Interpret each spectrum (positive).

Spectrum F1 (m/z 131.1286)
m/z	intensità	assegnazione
60.055	56
72.081	100	C4H10N+
97.076	5
110.009	4
114.102	39	C5H12N3+
131.129	24	C5H15N4+ (precursor)
Result: Ion formula C5H15N4+; adduct and structure open. Class: Organonitrogen compounds. Confidence 1.00. Retention time: 82 s.

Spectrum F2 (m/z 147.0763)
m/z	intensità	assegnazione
41.038	30	C3H5+
45.033	5
56.049	100	C3H6N+
66.034	3
84.044	26	C4H6NO+
84.080	5
Result: Level 3: C5H10N2O3 | [M+H]+ | Glutamine or isomer | NC(=O)CCC(N)C(=O)O. Belongs to Organic acids and derivatives / Carboxylic acids and derivatives. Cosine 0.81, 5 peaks. Retention time: 93 s.

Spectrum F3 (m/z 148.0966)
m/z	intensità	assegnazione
41.038	23	C3H5+
42.033	12	C2H4N+
43.017	16	C2H3O+
43.054	8	C3H7+
44.013	5	CH2NO+
44.049	83	C2H6N+
45.033	38	C2H5O+
56.049	23	C3H6N+
59.049	4	C3H7O+
60.044	8	C2H6NO+
62.060	100	C2H8NO+
68.050	18	C4H6N+
69.034	61	C4H5O+
70.029	98	C3H4NO+
84.044	84	C4H6NO+
84.079	3
86.060	12	C4H8NO+
87.044	14	C4H7O2+
88.040	4
102.055	6	C4H8NO2+
112.076	28	C6H10NO+
130.086	28	C6H12NO2+
Result: Ion formula C6H14NO3+; adduct and structure open. Class: Organonitrogen compounds. Confidence 1.00. Retention time: 97 s.

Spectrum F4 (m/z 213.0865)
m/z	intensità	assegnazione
125.071	16	C6H9N2O+
153.065	7	C7H9N2O2+
195.076	100	C9H11N2O3+
213.086	14	C9H13N2O4+ (precursor)
Result: Ion formula probably C9H13N2O4+. Confidence 0.78. Retention time: 132 s.

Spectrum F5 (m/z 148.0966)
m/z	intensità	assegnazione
41.038	9	C3H5+
42.032	7
43.017	6
43.054	22	C3H7+
44.049	100	C2H6N+
45.033	19	C2H5O+
55.945	4
56.048	4
56.942	7
58.065	6	C3H8N+
59.072	5
60.045	8	C2H6NO+
62.060	64	C2H8NO+
69.033	30	C4H5O+
70.028	82	C3H4NO+
75.003	17
84.045	19	C4H6NO+
88.037	10
98.984	4
102.090	7
112.075	17	C6H10NO+
130.087	26	C6H12NO2+
Result: Ion formula C6H14NO3+; adduct and structure open. Class: Organonitrogen compounds. Confidence 1.00. Retention time: 145 s.

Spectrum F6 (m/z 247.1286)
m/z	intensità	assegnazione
46.028	6	CH4NO+
56.048	3
70.028	11	C3H4NO+
74.023	5	C2H4NO2+
86.096	51	C5H12N+
116.034	3
132.102	57	C6H14NO2+
155.117	5	C8H15N2O+
161.095	3
183.112	4
187.070	4
200.981	6
201.123	100	C9H17N2O3+
229.119	6
247.130	39	C10H19N2O5+ (precursor)
Result: Likely formula C10H18N2O5 ([M+H]+, ion C10H19N2O5+). Confidence 0.97. Retention time: 153 s.
Candidates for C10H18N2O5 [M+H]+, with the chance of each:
- beta-Aspartylleucine, CC(C)CC(NC(=O)CC(N)C(=O)O)C(=O)O: 0.43
- Asp-Ile, CCC(C)C(NC(=O)C(N)CC(=O)O)C(=O)O: 0.03
- other: 0.54

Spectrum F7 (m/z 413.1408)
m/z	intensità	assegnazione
120.066	40	C4H10NO3+
136.061	100	C5H6N5+
162.041	71	C6H4N5O+
281.099	82	C10H13N6O4+
369.206	5
Result: Tentative: N6-Threonylcarbamoyladenosine (C15H20N6O8, [M+H]+), CC(O)C(NC(=O)Nc1ncnc2c1ncn2C1OC(CO)C(O)C1O)C(=O)O, or a close isomer. Belongs to Nucleosides, nucleotides, and analogues / Purine nucleosides. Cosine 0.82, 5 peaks. Retention time: 157 s.

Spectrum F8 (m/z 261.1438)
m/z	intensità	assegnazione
84.044	14	C4H6NO+
86.097	65	C5H12N+
102.055	6	C4H8NO2+
130.050	6	C5H8NO3+
132.102	100	C6H14NO2+
198.111	9
244.118	11	C11H18NO5+
261.142	52	C11H21N2O5+ (precursor)
Result: Putatively gamma-Glutamylleucine (C11H20N2O5, [M+H]+): CC(C)CC(NC(=O)CCC(N)C(=O)O)C(=O)O No standard was run, so an isomer is possible. Belongs to Organic acids and derivatives / Carboxylic acids and derivatives. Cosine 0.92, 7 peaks. Retention time: 163 s.

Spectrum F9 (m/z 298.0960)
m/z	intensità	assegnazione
61.011	14	C2H5S+
75.026	5	C3H7S+
88.039	4
96.079	7
97.028	9	C5H5O2+
119.048	4
129.104	5
136.062	100	C5H6N5+
145.030	3
191.119	3
216.066	10
225.088	5
282.844	4
Result: C11H15N5O3S, [M+H]+: 5'-methylthioadenosine or an isomer (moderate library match). CSCC1OC(n2cnc3c(N)ncnc32)C(O)C1O. (Nucleosides, nucleotides, and analogues > 5-deoxyribonucleosides). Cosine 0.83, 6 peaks. Retention time: 169 s.

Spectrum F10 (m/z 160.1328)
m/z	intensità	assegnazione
44.049	9	C2H6N+
55.935	13
58.066	13	C3H8N+
71.048	6	C4H7O+
72.080	45	C4H10N+
100.075	8	C5H10NO+
100.112	100	C6H14N+
107.049	8
114.091	23	C6H12NO+
118.085	27	C5H12NO2+
142.083	5
143.069	10
145.048	4
160.133	31	C8H18NO2+ (precursor)
Result: Ion formula C8H18NO2+; adduct and structure open. Confidence 0.99. Retention time: 180 s.

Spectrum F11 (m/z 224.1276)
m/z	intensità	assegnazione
58.064	65
60.080	51	C3H10N+
77.036	18
79.054	39	C6H7+
91.053	39	C7H7+
93.069	53	C7H9+
93.113	3
96.937	81
96.965	5
120.055	18
121.064	22	C8H9O+
130.065	11	C9H8N+
136.097	43	C5H14NO3+
137.962	37
138.997	47
141.938	17
165.054	100	C9H9O3+
165.084	7
Result: Ion formula C12H18NO3+; adduct and structure open. Confidence 0.97. Retention time: 192 s.

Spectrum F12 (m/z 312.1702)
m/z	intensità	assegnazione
44.049	48	C2H6N+
70.065	17	C4H8N+
72.081	11	C4H10N+
118.065	10	C8H8N+
133.067	17
146.059	11
162.053	12
164.070	13	C9H10NO2+
167.071	10
180.081	100	C13H10N+
182.094	30
191.072	48	C14H9N+•
192.081	76	C14H10N+
194.097	14	C14H12N+
196.104	10
197.108	26	C13H13N2+
207.069	41
207.089	71
208.075	59	C14H10NO+
208.100	67	C14H12N2+•
222.114	11	C15H14N2+•
223.122	19	C15H15N2+
Result: Ion formula C18H22N3O2+; adduct and structure open. Class: Ergoline and derivatives. Confidence 1.00. Retention time: 195 s.

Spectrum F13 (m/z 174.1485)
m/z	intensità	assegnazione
43.016	3
43.053	6	C3H7+
58.065	22	C3H8N+
72.080	28	C4H10N+
86.095	14	C5H12N+
87.099	17
114.127	100	C7H16N+
115.130	4
128.106	3
Result: Likely formula C9H19NO2 ([M+H]+, ion C9H20NO2+). Class: Carboxylic acids and derivatives. Confidence 0.96. Retention time: 197 s.
Candidates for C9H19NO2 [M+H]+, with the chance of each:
- methyl (2S)-2-(dimethylamino)-4-methylpentanoate, COC(=O)C(CC(C)C)N(C)C: 0.21
- other: 0.79

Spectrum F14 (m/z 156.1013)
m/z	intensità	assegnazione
42.033	22	C2H4N+
42.045	13
43.017	39	C2H3O+
51.940	6
53.037	11
55.054	100	C4H7+
56.049	18	C3H6N+
70.064	27	C4H8N+
71.072	72
86.095	20	C5H12N+
140.047	10
Result: Ion formula C8H14NO2+; adduct and structure open. Confidence 0.96. Retention time: 199 s.
Candidates, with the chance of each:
- 2-[acetyl(methyl)amino]-3-methylbutanoic acid, CC(=O)N(C)C(C(=O)O)C(C)C as [M+H-H2O]+: 0.30
- 3-methyl-2-methylidene-4-propan-2-yl-1,3-oxazolidin-5-one, C=C1OC(=O)C(C(C)C)N1C as [M+H]+: 0.03
- other: 0.67

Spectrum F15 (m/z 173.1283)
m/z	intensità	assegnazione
55.934	4
86.096	58	C5H12N+
96.961	28
101.939	6
113.938	5
128.107	100	C7H14NO+
156.102	24	C8H14NO2+
Result: Ion formula C8H17N2O2+; adduct and structure open. Class: Carboxylic acids and derivatives. Confidence 1.00. Retention time: 200 s.
Candidates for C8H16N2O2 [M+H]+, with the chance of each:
- N-(5-formamidopentyl)acetamide, CC(=O)NCCCCCNC=O (in silico): 0.11
- 2-acetamido-4-methylpentanamide, CC(=O)NC(CC(C)C)C(N)=O: 0.04
- other: 0.85

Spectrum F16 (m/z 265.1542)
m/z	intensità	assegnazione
42.034	18	C2H4N+
55.054	82	C4H7+
58.064	30
59.072	27
60.079	53
72.080	100	C4H10N+
73.084	7
91.054	18	C7H7+
103.053	41
103.075	5	C5H11O2+
115.054	38	C9H7+
118.064	35	C8H8N+
119.012	3
120.082	33
130.066	14	C9H8N+
132.079	12
Result: Likely formula C14H20N2O3 ([M+H]+, ion C14H21N2O3+). Class: Carboxylic acids and derivatives. Confidence 0.95. Retention time: 203 s.
Candidates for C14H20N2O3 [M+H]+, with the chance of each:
- Valylphenylalanine, CC(C)C(N)C(=O)NC(Cc1ccccc1)C(=O)O: 0.32
- other: 0.68

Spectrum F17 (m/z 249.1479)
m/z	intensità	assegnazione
53.038	25	C4H5+
87.044	17	C4H7O2+
107.085	12	C8H11+
109.064	33	C7H9O+
119.084	22
123.080	16	C8H11O+
131.085	24	C10H11+
155.083	18
157.101	21	C12H13+
161.131	21
169.084	21
169.099	18
171.117	18	C13H15+
175.113	18
185.133	39	C14H17+
187.115	16
195.116	14	C15H15+
203.143	30	C14H19O+
213.132	12
217.155	14
231.137	100	C15H19O2+
249.148	71	C15H21O3+ (precursor)
Result: Ion formula C15H21O3+; adduct and structure open. Confidence 1.00. Retention time: 215 s.

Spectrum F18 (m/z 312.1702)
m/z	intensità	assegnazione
44.049	25	C2H6N+
55.054	11	C4H7+
69.033	9	C4H5O+
84.081	8	C5H10N+
96.088	5
164.068	6
180.080	12	C13H10N+
188.068	9
199.075	9	C13H11O2+
208.075	25	C14H10NO+
209.106	4
222.116	3
223.123	100	C15H15N2+
225.102	19	C14H13N2O+
225.871	4
237.101	9
251.118	4
268.144	65	C16H18N3O+
294.161	7
Result: Ion formula C18H22N3O2+; adduct and structure open. Class: Ergoline and derivatives. Confidence 1.00. Retention time: 227 s.

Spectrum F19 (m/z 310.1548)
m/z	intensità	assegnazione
44.049	34	C2H6N+
45.034	8	C2H5O+
57.034	4
141.972	4
168.079	10
189.075	3
192.080	5	C14H10N+
194.059	11	C13H8NO+
196.076	63
207.090	14
208.076	11	C14H10NO+
221.108	58	C15H13N2+
222.115	76	C15H14N2+•
223.086	9	C14H11N2O+
223.122	21	C15H15N2+
249.102	10	C16H13N2O+
250.909	10
264.114	39
266.129	100	C16H16N3O+
267.113	11	C16H15N2O2+
295.132	12
310.155	53	C18H20N3O2+ (precursor)
Result: Ion formula C18H20N3O2+; adduct and structure open. Confidence 0.99. Retention time: 233 s.

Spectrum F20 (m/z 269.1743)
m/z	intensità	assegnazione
43.017	13
69.033	19	C4H5O+
81.069	34	C6H9+
91.055	14	C7H7+
95.084	19	C7H11+
97.066	12
101.023	29	C4H5O3+
105.069	96	C8H9+
107.085	70	C8H11+
109.065	28	C7H9O+
133.912	13
135.116	35	C10H15+
159.116	100	C12H15+
173.096	27	C12H13O+
173.134	50
175.150	15
182.111	29
184.073	13	C9H12O4+•
185.134	24
187.111	26	C13H15O+
187.147	17	C14H19+
197.114	25
Result: Ion formula C15H25O4+; adduct and structure open. Confidence 0.98. Retention time: 238 s.

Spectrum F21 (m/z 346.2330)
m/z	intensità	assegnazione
86.096	5	C5H12N+
120.065	10	C4H10NO3+
157.133	8	C8H17N2O+
162.112	100	C7H16NO3+
185.128	5	C9H17N2O2+
257.187	6
286.174	4
328.224	52	C16H30N3O4+
Result: Likely formula C16H31N3O5 ([M+H]+, ion C16H32N3O5+). Class: Carboxylic acids and derivatives. Confidence 0.98. Retention time: 259 s.

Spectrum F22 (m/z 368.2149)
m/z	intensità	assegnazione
71.094	5
98.019	7
124.036	4	C4H7NNaO2+
136.075	24	C8H10NO+
142.047	52	C4H9NNaO3+
164.068	6	C7H11NNaO2+
169.098	5
174.099	3
175.112	3
205.098	6
225.120	29	C9H18N2NaO3+
255.128	7
264.167	15	C12H23N3NaO2+
287.065	5
308.155	6
324.185	4
324.208	5
326.169	79	C13H25N3NaO5+
350.144	3
368.214	100	C16H31N3NaO5+ (precursor)
Result: Likely formula C16H31N3O5 ([M+Na]+, ion C16H31N3NaO5+). Class: Carboxylic acids and derivatives. Another ion of the same compound would help confirm this. Confidence 0.93. Retention time: 260 s.

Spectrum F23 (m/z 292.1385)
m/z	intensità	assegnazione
69.033	63	C4H5O+
87.044	8	C4H7O2+
143.070	17	C7H11O3+
145.049	8	C6H9O4+
155.069	6	C8H11O3+
171.065	100	C8H11O4+
172.066	6
173.079	7
215.067	5
239.084	4
248.123	3
257.103	17
275.112	23	C12H19O7+
292.137	18	C12H22NO7+ (precursor)
Result: Likely formula C12H18O7 ([M+NH4]+, ion C12H22NO7+). Confidence 0.98. Retention time: 276 s.

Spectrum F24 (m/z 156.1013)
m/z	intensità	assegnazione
41.038	5	C3H5+
42.033	25	C2H4N+
43.017	54	C2H3O+
44.049	10	C2H6N+
53.037	4
55.054	100	C4H7+
56.049	29	C3H6N+
58.063	4
70.065	58	C4H8N+
71.073	85
84.080	5	C5H10N+
86.096	68	C5H12N+
Result: Ion formula C8H14NO2+; adduct and structure open. Confidence 0.96. Retention time: 279 s.
Candidates, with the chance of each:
- 2-[acetyl(methyl)amino]-3-methylbutanoic acid, CC(=O)N(C)C(C(=O)O)C(C)C as [M+H-H2O]+: 0.30
- 3-methyl-2-methylidene-4-propan-2-yl-1,3-oxazolidin-5-one, C=C1OC(=O)C(C(C)C)N1C as [M+H]+: 0.03
- other: 0.67

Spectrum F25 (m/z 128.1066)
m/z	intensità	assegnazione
43.017	12	C2H3O+
43.040	4
51.938	6
55.054	41	C4H7+
56.049	4
57.069	5	C4H9+
70.065	6	C4H8N+
71.073	21
86.096	100	C5H12N+
Result: Ion formula C7H14NO+; adduct and structure open. Class: Carboxylic acids and derivatives. Confidence 0.97. Retention time: 280 s.
Candidates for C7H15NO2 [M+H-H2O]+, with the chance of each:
- N-(2-hydroxy-2-methylpropyl)-N-methylacetamide, CC(=O)N(C)CC(C)(C)O: 0.26
- other: 0.74

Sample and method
Sample origin: Aspergillus section Flavi
Mass spectrometer: Agilent Quadrupole Time-of-Flight LC/MS
Run details: material: agar culture plugs; time: 7 days; extract: isopropanol:ethyl acetate (1:3) with 1% formic acid; medium: Czapek yeast agar (CYA)
Study: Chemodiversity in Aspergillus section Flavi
